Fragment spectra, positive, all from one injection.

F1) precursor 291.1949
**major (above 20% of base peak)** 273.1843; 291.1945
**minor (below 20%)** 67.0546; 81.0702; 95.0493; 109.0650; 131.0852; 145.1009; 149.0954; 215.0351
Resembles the [M+H-2H2O]+ spectrum of FA 18:2;O3 (m/z 293.2111); the precursor differs by -H2. That gives C18H27O3+. The link is tentative. RT = 476 s.
Fragment ions: 291.1945 precursor | 273.1843 C18H25O2+ loss of H2O | 149.0954 C10H13O+ | 145.1009 C11H13+ | 131.0852 C10H11+ | 109.0650 C7H9O+ | 95.0493 C6H7O+ | 81.0702 C6H9+ | 67.0546 C5H7+

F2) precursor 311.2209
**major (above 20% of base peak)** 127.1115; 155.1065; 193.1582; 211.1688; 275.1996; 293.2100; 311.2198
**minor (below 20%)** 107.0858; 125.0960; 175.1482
The ion is C18H31O4+. Confidence 0.99. RT = 581 s.
Fragment ions: 311.2198 precursor | 293.2100 C18H29O3+ loss of H2O | 275.1996 C18H27O2+ loss of 2 H2O | 211.1688 C13H23O2+ | 193.1582 C13H21O+ | 175.1482 C13H19+ | 155.1065 C9H15O2+ | 127.1115 C8H15O+ | 125.0960 C8H13O+ | 107.0858 C8H11+

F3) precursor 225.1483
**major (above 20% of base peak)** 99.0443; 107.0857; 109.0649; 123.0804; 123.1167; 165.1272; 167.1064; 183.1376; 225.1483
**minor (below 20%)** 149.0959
The ion is C13H21O3+. Confidence 1.00. RT = 316 s.
Fragment ions: 225.1483 precursor | 183.1376 C11H19O2+ loss of C2H2O | 167.1064 C10H15O2+ loss of C3H6O | 165.1272 C11H17O+ loss of C2H4O2 | 149.0959 C10H13O+ loss of C3H8O2 | 123.1167 C9H15+ | 123.0804 C8H11O+ | 109.0649 C7H9O+ | 107.0857 C8H11+ | 99.0443 C5H7O2+

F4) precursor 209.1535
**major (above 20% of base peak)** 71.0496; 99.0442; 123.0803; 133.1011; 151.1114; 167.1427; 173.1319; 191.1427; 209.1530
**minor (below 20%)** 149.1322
The ion is C13H21O2+. Confidence 1.00. RT = 449 s.
Fragment ions: 209.1530 precursor | 191.1427 C13H19O+ loss of H2O | 173.1319 C13H17+ loss of 2 H2O | 167.1427 C11H19O+ loss of C2H2O | 151.1114 C10H15O+ loss of C3H6O | 149.1322 C11H17+ loss of C2H4O2 | 133.1011 C10H13+ loss of C3H8O2 | 123.0803 C8H11O+ loss of C5H10O | 99.0442 C5H7O2+ | 71.0496 C4H7O+

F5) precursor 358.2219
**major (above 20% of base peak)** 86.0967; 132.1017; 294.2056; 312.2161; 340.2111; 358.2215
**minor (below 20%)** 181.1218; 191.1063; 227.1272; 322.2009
C18H32NO6+; most likely C18H31NO6 as [M+H]+. No structure assigned. Likely class: Carboxylic acids and derivatives. Confidence 0.95. RT = 580 s.
Fragment ions: 358.2215 precursor | 340.2111 C18H30NO5+ loss of H2O | 322.2009 C18H28NO4+ loss of 2 H2O | 312.2161 C17H30NO4+ loss of CH2O2 | 294.2056 C17H28NO3+ loss of CH2O2 + H2O | 227.1272 C12H19O4+ | 191.1063 C12H15O2+ | 181.1218 C11H17O2+ | 132.1017 C6H14NO2+ | 86.0967 C5H12N+

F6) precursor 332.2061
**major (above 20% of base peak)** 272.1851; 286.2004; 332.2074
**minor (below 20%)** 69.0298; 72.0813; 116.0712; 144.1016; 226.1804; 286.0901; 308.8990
C16H30NO6+; most likely C16H29NO6 as [M+H]+. No structure assigned. Likely class: Carboxylic acids and derivatives. Confidence 0.95. RT = 377 s.
Chance of each structure for C16H29NO6 [M+H]+: 14% 2-(1-carboxyundecylamino)butanedioic acid, CCCCCCCCCCC(NC(CC(=O)O)C(=O)O)C(=O)O | 86% none of these
Fragment ions: 332.2074 precursor | 286.2004 C15H28NO4+ loss of CH2O2 | 272.1851 C14H26NO4+ loss of C2H4O2 | 226.1804 C13H24NO2+ | 144.1016 C7H14NO2+ | 116.0712 C5H10NO2+ | 72.0813 C4H10N+

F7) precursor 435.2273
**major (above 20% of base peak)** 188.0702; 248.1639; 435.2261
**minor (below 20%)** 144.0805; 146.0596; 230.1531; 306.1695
The ion is C26H31N2O4+. Confidence 0.98. RT = 584 s.
Fragment ions: 435.2261 precursor | 248.1639 C15H22NO2+ | 230.1531 C15H20NO+ | 188.0702 C11H10NO2+ | 146.0596 C9H8NO+

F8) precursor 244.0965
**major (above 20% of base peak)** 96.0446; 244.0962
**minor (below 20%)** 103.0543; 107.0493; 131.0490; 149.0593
The ion is C14H14NO3+. Likely class: Phenylpropanoic acids. Confidence 0.94. RT = 289 s.
Chance of each structure for C14H14NO3 [M]+: 30% 2-(3-hydroxypyridin-1-ium-1-yl)-3-phenylpropanoate, O=C(O)C(Cc1ccccc1)[n+]1cccc(O)c1 | 70% none of these
Fragment ions: 244.0962 precursor | 149.0593 C9H9O2+ loss of C5H5NO | 131.0490 C9H7O+ | 107.0493 C7H7O+ | 103.0543 C8H7+ | 96.0446 C5H6NO+

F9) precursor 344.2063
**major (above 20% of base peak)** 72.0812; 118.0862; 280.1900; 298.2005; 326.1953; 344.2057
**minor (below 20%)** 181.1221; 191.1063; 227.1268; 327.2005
C17H30NO6+; most likely C17H29NO6 as [M+H]+. No structure assigned. Likely class: Carboxylic acids and derivatives. Confidence 0.97. RT = 537 s.
Chance of each structure for C17H29NO6 [M+H]+: 7% CC(C)C(NC(=O)CCC(=O)CCCCCCCC(=O)O)C(=O)O (in silico) | 3% CC(C)C(NC(=O)CCCCCCCC(=O)CCC(=O)O)C(=O)O (in silico) | 90% none of these
Fragment ions: 344.2057 precursor | 326.1953 C17H28NO5+ loss of H2O | 298.2005 C16H28NO4+ loss of CH2O2 | 280.1900 C16H26NO3+ loss of CH2O2 + H2O | 227.1268 C12H19O4+ | 181.1221 C11H17O2+ | 118.0862 C5H12NO2+ | 72.0812 C4H10N+

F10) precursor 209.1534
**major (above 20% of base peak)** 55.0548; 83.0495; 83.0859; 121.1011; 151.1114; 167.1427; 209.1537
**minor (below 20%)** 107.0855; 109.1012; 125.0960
The ion is C13H21O2+. Confidence 1.00. RT = 274 s.
Fragment ions: 209.1537 precursor | 167.1427 C11H19O+ loss of C2H2O | 151.1114 C10H15O+ loss of C3H6O | 125.0960 C8H13O+ loss of C5H8O | 121.1011 C9H13+ loss of C4H8O2 | 109.1012 C8H13+ | 107.0855 C8H11+ | 83.0859 C6H11+ | 83.0495 C5H7O+ | 55.0548 C4H7+

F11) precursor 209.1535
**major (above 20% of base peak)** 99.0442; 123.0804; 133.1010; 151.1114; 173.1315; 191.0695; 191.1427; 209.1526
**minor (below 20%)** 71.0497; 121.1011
The ion is C13H21O2+. Confidence 1.00. RT = 438 s.
Fragment ions: 209.1526 precursor | 191.1427 C13H19O+ loss of H2O | 173.1315 C13H17+ loss of 2 H2O | 151.1114 C10H15O+ loss of C3H6O | 133.1010 C10H13+ loss of C3H8O2 | 123.0804 C8H11O+ loss of C5H10O | 121.1011 C9H13+ loss of C4H8O2 | 99.0442 C5H7O2+ | 71.0497 C4H7O+

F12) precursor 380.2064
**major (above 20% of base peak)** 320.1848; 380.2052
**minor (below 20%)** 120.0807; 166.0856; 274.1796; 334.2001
C20H30NO6+; most likely C20H29NO6 as [M+H]+. No structure assigned. Likely class: Carboxylic acids and derivatives. Confidence 0.99. RT = 466 s.
Fragment ions: 380.2052 precursor | 334.2001 C19H28NO4+ loss of CH2O2 | 320.1848 C18H26NO4+ loss of C2H4O2 | 274.1796 C17H24NO2+ | 120.0807 C8H10N+

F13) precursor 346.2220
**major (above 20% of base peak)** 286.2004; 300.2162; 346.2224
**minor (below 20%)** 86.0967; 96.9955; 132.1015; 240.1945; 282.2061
C17H32NO6+; most likely C17H31NO6 as [M+H]+. No structure assigned. Likely class: Carboxylic acids and derivatives. Confidence 0.97. RT = 422 s.
Fragment ions: 346.2224 precursor | 300.2162 C16H30NO4+ loss of CH2O2 | 286.2004 C15H28NO4+ loss of C2H4O2 | 240.1945 C14H26NO2+ | 132.1015 C6H14NO2+ | 86.0967 C5H12N+

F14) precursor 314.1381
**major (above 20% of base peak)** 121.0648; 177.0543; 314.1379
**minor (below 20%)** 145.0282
The ion is C18H20NO4+. Confidence 1.00. RT = 514 s.
Fragment ions: 314.1379 precursor | 177.0543 C10H9O3+ | 145.0282 C9H5O2+ | 121.0648 C8H9O+

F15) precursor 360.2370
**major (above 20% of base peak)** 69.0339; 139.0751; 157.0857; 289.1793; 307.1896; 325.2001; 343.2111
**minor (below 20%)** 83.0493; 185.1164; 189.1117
C18H34NO6+; most likely C18H30O6 as [M+NH4]+. No structure assigned. Confidence 0.98. RT = 561 s.
Fragment ions: 343.2111 C18H31O6+ loss of NH3 | 325.2001 C18H29O5+ loss of H2O + NH3 | 307.1896 C18H27O4+ loss of 2 H2O + NH3 | 289.1793 C18H25O3+ loss of H9NO3 | 189.1117 C9H17O4+ | 185.1164 C10H17O3+ | 157.0857 C8H13O3+ | 139.0751 C8H11O2+ | 83.0493 C5H7O+ | 69.0339 C4H5O+

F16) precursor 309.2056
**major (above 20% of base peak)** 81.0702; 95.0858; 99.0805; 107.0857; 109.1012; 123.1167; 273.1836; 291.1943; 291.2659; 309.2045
The ion is C18H29O4+. Confidence 0.98. RT = 547 s.
Fragment ions: 309.2045 precursor | 291.1943 C18H27O3+ loss of H2O | 273.1836 C18H25O2+ loss of 2 H2O | 123.1167 C9H15+ | 109.1012 C8H13+ | 107.0857 C8H11+ | 99.0805 C6H11O+ | 95.0858 C7H11+ | 81.0702 C6H9+

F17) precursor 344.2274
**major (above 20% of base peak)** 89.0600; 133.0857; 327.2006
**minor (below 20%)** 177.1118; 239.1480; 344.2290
C14H30O8, seen as [M+NH4]+; assigned to heptaethylene glycol, OCCOCCOCCOCCOCCOCCOCCO. Likely class: Organooxygen compounds. Confidence 0.94. RT = 225 s.
Chance of each structure for C14H30O8 [M+NH4]+: 94% heptaethylene glycol, OCCOCCOCCOCCOCCOCCOCCO | 6% none of these
Fragment ions: 344.2290 precursor | 327.2006 C14H31O8+ loss of NH3 | 177.1118 C8H17O4+ from *CCOCCOCCOCCO | 133.0857 C6H13O3+ from *CCOCCOCCO | 89.0600 C4H9O2+ from *CCOCCO

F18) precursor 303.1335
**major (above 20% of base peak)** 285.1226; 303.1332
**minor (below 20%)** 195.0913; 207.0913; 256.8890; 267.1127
The ion is C16H19N2O4+. Confidence 0.99. RT = 257 s.
Chance of each structure for C16H18N2O4 [M+H]+: 39% Aspergillspin B, OCC(O)C(O)CC(O)c1nccc2c1[nH]c1ccccc12 | 61% none of these
Fragment ions: 303.1332 precursor | 285.1226 C16H17N2O3+ loss of H2O | 195.0913 C13H11N2+

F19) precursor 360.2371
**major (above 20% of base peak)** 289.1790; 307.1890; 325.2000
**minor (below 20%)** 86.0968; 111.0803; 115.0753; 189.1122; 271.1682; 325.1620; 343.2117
C18H34NO6+; most likely C18H30O6 as [M+NH4]+. No structure assigned. Confidence 0.95. RT = 584 s.
Fragment ions: 343.2117 C18H31O6+ loss of NH3 | 325.2000 C18H29O5+ loss of H2O + NH3 | 307.1890 C18H27O4+ loss of 2 H2O + NH3 | 289.1790 C18H25O3+ loss of H9NO3 | 271.1682 C18H23O2+ loss of H11NO4 | 189.1122 C9H17O4+ | 115.0753 C6H11O2+ | 111.0803 C7H11O+

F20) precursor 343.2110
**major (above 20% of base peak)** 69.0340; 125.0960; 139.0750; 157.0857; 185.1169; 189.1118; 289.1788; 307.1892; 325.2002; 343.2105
The ion is C18H31O6+. Confidence 0.98. RT = 561 s.
Fragment ions: 343.2105 precursor | 325.2002 C18H29O5+ loss of H2O | 307.1892 C18H27O4+ loss of 2 H2O | 289.1788 C18H25O3+ loss of 3 H2O | 189.1118 C9H17O4+ | 185.1169 C10H17O3+ | 157.0857 C8H13O3+ | 139.0750 C8H11O2+ | 125.0960 C8H13O+ | 69.0340 C4H5O+

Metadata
Sample origin: Solanum
Mass spectrometer: Q Exactive Plus
Preparation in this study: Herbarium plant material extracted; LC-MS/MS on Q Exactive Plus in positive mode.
Material: herbarium plant specimen
Method: positive mode, Q Exactive Plus
Title: RFA Herbarium Solanum samples 2018
Accession: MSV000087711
